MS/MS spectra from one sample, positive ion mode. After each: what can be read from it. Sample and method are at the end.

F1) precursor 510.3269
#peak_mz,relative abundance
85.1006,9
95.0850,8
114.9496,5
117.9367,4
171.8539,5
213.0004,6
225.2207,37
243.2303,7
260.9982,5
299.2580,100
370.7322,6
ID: Ion C24H48NO10+, likely [M+NH4]+ of C24H44O10; structure open. Estimated probability 0.96. RT = 15.9 min.
Peak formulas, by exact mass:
85.1006 C6H13+
95.0850 C7H11+
225.2207 C15H29O+
243.2303 C15H31O2+
299.2580 C18H35O3+
Structure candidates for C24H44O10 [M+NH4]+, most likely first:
0.13 CCCCCCCCCCCCCCC(=O)OCC(O)COC1OC(C(=O)O)C(O)C(O)C1O (in silico)
0.04 CCCCCCCCCCCCCCC(=O)OCC(CO)OC1OC(C(=O)O)C(O)C(O)C1O (in silico)
0.83 not listed

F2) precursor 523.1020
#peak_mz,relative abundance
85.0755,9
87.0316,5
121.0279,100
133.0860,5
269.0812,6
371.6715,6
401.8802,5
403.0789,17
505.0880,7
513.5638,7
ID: Ion C30H19O9+, likely [M+H]+ of C30H18O9; structure open. Estimated probability 0.95. RT = 15.3 min.
Peak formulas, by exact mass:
121.0279 C7H5O2+
403.0789 C23H15O7+

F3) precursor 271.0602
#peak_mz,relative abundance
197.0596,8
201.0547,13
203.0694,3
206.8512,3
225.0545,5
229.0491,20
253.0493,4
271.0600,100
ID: Composition C15H11O5+; not identified further. Estimated probability 1.00. RT = 14.9 min.
Peak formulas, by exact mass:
197.0596 C13H9O2+
201.0547 C12H9O3+
225.0545 C14H9O3+
229.0491 C13H9O4+
253.0493 C15H9O4+
271.0600 C15H11O5+ precursor

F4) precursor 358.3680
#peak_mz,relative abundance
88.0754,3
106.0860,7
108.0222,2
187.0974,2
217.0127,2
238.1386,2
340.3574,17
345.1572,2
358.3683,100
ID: Composition C22H48NO2+; not identified further. Estimated probability 1.00. RT = 14.9 min.
Peak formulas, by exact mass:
340.3574 C22H46NO+
358.3683 C22H48NO2+ precursor

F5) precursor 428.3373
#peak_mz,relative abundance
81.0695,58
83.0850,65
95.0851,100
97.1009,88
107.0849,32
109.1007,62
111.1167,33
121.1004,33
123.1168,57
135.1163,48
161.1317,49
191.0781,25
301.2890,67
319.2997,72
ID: Composition C24H46NO5+; not identified further. Estimated probability 1.00. RT = 15.6 min.
Peak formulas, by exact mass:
81.0695 C6H9+
83.0850 C6H11+
95.0851 C7H11+
97.1009 C7H13+
107.0849 C8H11+
109.1007 C8H13+
111.1167 C8H15+
121.1004 C9H13+
123.1168 C9H15+
135.1163 C10H15+
161.1317 C12H17+
301.2890 C22H37+

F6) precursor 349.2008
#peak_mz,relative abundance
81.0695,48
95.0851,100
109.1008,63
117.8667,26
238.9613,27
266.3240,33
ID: Composition C20H29O5+; not identified further. Estimated probability 0.92. RT = 15.5 min.
Peak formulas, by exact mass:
81.0695 C6H9+
95.0851 C7H11+
109.1008 C8H13+

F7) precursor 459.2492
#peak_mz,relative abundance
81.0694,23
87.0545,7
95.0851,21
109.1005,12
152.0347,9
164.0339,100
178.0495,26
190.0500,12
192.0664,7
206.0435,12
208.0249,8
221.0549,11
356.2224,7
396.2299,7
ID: Ion C25H35N2O6+, likely [M+H]+ of C25H34N2O6; structure open. Estimated probability 0.96. RT = 15.7 min.
Peak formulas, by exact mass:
81.0694 C6H9+
87.0545 C3H7N2O+
95.0851 C7H11+
109.1005 C8H13+
152.0347 C7H6NO3+
164.0339 C8H6NO3+
178.0495 C9H8NO3+
190.0500 C10H8NO3+
206.0435 C10H8NO4+
221.0549 C10H9N2O4+

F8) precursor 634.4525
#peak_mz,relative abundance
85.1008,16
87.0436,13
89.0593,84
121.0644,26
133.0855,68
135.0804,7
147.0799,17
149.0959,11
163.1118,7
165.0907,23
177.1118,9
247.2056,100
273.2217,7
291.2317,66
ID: [M+NH4]+ of C33H60O10. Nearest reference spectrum Nonoxynol-9, CCCCCCCCCc1ccc(OCCOCCOCCOCCOCCOCCOCCOCCOCCO)cc1; the fit is partial, so an isomer is as likely. RT = 17.0 min.
Peak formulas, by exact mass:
85.1008 C6H13+
87.0436 C4H7O2+
89.0593 C4H9O2+
121.0644 C8H9O+
133.0855 C6H13O3+
135.0804 C9H11O+
147.0799 C10H11O+
149.0959 C10H13O+
163.1118 C11H15O+
165.0907 C10H13O2+
177.1118 C8H17O4+
247.2056 C17H27O+
291.2317 C19H31O2+

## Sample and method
Source: Sorghum bicolor
Acquired on: Orbitrap Fusion
Preparation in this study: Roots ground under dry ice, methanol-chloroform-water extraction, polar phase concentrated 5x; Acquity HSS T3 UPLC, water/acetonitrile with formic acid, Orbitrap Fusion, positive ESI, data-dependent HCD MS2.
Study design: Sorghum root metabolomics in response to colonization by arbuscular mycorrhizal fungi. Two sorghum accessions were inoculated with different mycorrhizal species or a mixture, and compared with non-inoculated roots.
Sample: material: root; method: HSS T3 reversed-phase LC, positive ESI, Orbitrap Fusion; strain: accession PI56
Study: Sorghum Root Metabolomics
